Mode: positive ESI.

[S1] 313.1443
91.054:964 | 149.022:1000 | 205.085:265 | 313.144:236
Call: Benzyl butyl phthalate, CCCCOC(=O)c1ccccc1C(=O)OCc1ccccc1 or a close isomer (C19H20O4, [M+H]+). RT = 12 s.
Structure candidates for C19H20O4 [M+H]+, most likely first: Benzyl butyl phthalate, CCCCOC(=O)c1ccccc1C(=O)OCc1ccccc1 (42%); not listed (58%)
Peak formulas, by exact mass: 313.144: precursor; 205.085: C12H13O3+ (C7H8O lost); 149.022: C8H5O3+ (C11H16O lost); 91.054: C7H7+

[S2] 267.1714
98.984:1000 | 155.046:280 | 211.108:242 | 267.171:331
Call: Best structure, with high confidence: Tributyl phosphate, CCCCOP(=O)(OCCCC)OCCCC (C12H27O4P, [M+H]+). RT = 69 s.
Structure candidates for C12H27O4P [M+H]+, most likely first: Tributyl phosphate, CCCCOP(=O)(OCCCC)OCCCC (92%); not listed (8%)
Peak formulas, by exact mass: 267.171: precursor; 211.108: C8H20O4P+ from *OP(=O)(OCCCC)OCCCC; 155.046: C4H12O4P+ (C8H16 lost); 98.984: H4O4P+ (C12H24 lost)

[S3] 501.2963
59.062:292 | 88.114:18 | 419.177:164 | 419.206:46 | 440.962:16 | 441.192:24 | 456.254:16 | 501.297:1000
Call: Not annotated. RT = 77 s

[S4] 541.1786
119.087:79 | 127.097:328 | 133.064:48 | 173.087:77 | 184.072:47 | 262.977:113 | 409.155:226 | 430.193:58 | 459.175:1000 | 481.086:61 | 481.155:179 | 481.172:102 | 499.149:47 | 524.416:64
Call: No annotation. RT = 52 s

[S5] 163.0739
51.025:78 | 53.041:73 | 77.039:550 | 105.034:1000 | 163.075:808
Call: Composition C10H11O2+; not identified further. RT = 58 s.
Structure candidates, most likely first: Allyl benzoate, C=CCOC(=O)c1ccccc1 as [M+H]+ (32%); Benzoylacetone, CC(=O)CC(=O)c1ccccc1 as [M+H]+ (7%); cyclopropyl benzoate, O=C(OC1CC1)c1ccccc1 as [M+H]+ (4%); 3-hydroxypropyl benzoate, O=C(OCCCO)c1ccccc1 as [M+H-H2O]+ (3%); 2-hydroxypropyl benzoate, CC(O)COC(=O)c1ccccc1 as [M+H-H2O]+ (3%); not listed (51%)
Peak formulas, by exact mass: 163.075: precursor; 105.034: C7H5O+ (C3H6O lost); 77.039: C6H5+ (C4H6O2 lost)

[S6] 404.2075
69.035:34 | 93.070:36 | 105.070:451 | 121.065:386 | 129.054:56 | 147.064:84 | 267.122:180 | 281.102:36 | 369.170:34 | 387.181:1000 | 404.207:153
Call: Likely formula C22H26O6 ([M+NH4]+, ion C22H30NO6+). RT = 31 s.
Structure candidates for C22H26O6 [M+NH4]+, most likely first: Cc1ccc(C2OC3COC(c4ccc(C)cc4)OC3C(C(O)CO)O2)cc1 (47%); Cc1cccc(C2OC3COC(c4cccc(C)c4)OC3C(C(O)CO)O2)c1 (6%); Cc1ccccc1C1OC2COC(c3ccccc3C)OC2C(C(O)CO)O1 (5%); Cc1ccc(C2OCC(C3OC(c4ccc(C)cc4)OC3C(O)CO)O2)cc1 (4%); not listed (38%)
Peak formulas, by exact mass: 404.207: precursor; 387.181: C22H27O6+ (NH3 lost); 267.122: C14H19O5+ (C8H11NO lost); 147.064: C6H11O4+; 129.054: C6H9O3+; 121.065: C8H9O+; 105.070: C8H9+

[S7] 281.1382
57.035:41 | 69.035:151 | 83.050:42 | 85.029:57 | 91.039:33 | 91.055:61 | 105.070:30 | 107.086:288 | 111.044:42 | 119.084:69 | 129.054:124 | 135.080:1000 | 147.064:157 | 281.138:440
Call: Composition C15H21O5+; not identified further. RT = 35 s.
Structure candidates for C15H22O6 [M+H-H2O]+, most likely first: Cc1ccc(C2OC(CO)C(O)C(C(O)CO)O2)cc1C (27%); Cc1ccc(C2OCC(O)C(C(O)C(O)CO)O2)cc1C (9%); Cc1ccc(C2OCC(O)C(C(O)C(O)CO)O2)c(C)c1 (7%); not listed (57%)
Peak formulas, by exact mass: 281.138: precursor; 147.064: C6H11O4+ (C9H10O lost); 135.080: C9H11O+ (C6H10O4 lost); 129.054: C6H9O3+ (C9H12O2 lost); 119.084: C9H11+ (C6H10O5 lost); 111.044: C6H7O2+ (C9H14O3 lost); 107.086: C8H11+ (C7H10O5 lost); 91.055: C7H7+ (C8H14O5 lost); 85.029: C4H5O2+ (C11H16O3 lost); 83.050: C5H7O+ (C10H14O4 lost)

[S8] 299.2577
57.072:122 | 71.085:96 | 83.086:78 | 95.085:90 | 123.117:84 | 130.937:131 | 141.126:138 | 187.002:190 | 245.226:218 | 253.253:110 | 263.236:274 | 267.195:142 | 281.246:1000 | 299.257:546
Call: Composition C18H35O3+; not identified further. RT = 63 s.
Peak formulas, by exact mass: 299.257: precursor; 281.246: C18H33O2+ (H2O lost); 263.236: C18H31O+ (2 H2O lost); 253.253: C17H33O+ (CH2O2 lost); 245.226: C18H29+ (3 H2O lost); 141.126: C9H17O+ (C9H18O2 lost); 123.117: C9H15+ (C9H20O3 lost); 95.085: C7H11+; 83.086: C6H11+; 71.085: C5H11+

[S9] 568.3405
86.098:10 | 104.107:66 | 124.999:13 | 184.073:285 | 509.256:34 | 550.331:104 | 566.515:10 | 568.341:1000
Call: LPC 22:6, C30H50NO7P, [M+H]+; lysophosphatidylcholine by its class-specific fragments. RT = 80 s.
Peak formulas, by exact mass: 568.341: precursor; 550.331: C30H49NO6P+ (H2O lost); 184.073: C5H15NO4P+; 124.999: C2H6O4P+; 104.107: C5H14NO+

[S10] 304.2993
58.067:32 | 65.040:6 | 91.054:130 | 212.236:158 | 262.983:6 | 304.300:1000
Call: Benzododecinium, CCCCCCCCCCCC[N+](C)(C)Cc1ccccc1 or a close isomer (C21H38N, [M]+). RT = 66 s.
Structure candidates for C21H38N [M]+, most likely first: Benzododecinium, CCCCCCCCCCCC[N+](C)(C)Cc1ccccc1 (96%); not listed (4%)
Peak formulas, by exact mass: 304.300: precursor; 212.236: C14H30N+ (C7H8 lost); 91.054: C7H7+

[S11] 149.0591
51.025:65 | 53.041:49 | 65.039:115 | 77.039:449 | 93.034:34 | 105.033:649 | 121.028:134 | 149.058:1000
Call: Composition C9H9O2+; not identified further. RT = 40 s.
Peak formulas, by exact mass: 149.058: precursor; 121.028: C7H5O2+ (C2H4 lost); 105.033: C7H5O+ (C2H4O lost); 93.034: C6H5O+ (C3H4O lost); 77.039: C6H5+ (C3H4O2 lost); 65.039: C5H5+ (C4H4O2 lost)

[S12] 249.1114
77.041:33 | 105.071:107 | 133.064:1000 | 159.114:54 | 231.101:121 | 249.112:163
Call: Composition C14H17O4+; not identified further. RT = 76 s.
Peak formulas, by exact mass: 249.112: precursor; 231.101: C14H15O3+ (H2O lost); 133.064: C9H9O+ (C5H8O3 lost); 105.071: C8H9+ (C6H8O4 lost)

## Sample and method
Run type: pooled QC
Data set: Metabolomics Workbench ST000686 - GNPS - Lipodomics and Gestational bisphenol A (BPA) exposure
